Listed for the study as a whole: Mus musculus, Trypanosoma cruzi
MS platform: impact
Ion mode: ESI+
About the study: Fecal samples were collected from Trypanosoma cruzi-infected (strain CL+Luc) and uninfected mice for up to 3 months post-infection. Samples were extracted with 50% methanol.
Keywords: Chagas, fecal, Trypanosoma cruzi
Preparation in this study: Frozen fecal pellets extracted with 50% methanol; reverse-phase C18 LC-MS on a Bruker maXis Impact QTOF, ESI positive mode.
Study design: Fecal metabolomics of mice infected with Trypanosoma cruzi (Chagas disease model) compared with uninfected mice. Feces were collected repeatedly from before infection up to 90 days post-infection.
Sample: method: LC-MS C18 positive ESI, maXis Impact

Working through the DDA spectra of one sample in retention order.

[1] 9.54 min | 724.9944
87.0493 (100), 117.0958 (17), 145.0878 (11), 157.1200 (6), 200.1222 (10), 203.1311 (21), 261.1707 (14), 341.1967 (9), 399.2352 (7), 417.2474 (8), 704.9789 (9, C23H14BrN8O14+ (loss of HF)), 707.4535 (9)
Assignment: Ion C23H15BrFN8O14+; neutral C23H14BrFN8O14, RDBE 20; structure open.

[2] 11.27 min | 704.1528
87.0494 (100), 117.0949 (43), 157.1276 (20), 158.9667 (28), 200.1224 (39), 203.1319 (54, C10H20ClN2+), 226.9526 (86, C4HClFN2O6+), 417.2453 (28), 690.1339 (24, C27H30ClFN3O15+ (loss of CH2)), 690.4642 (20)
Assignment: Level 4: C28H31ClFN3O15 | [M+H]+.
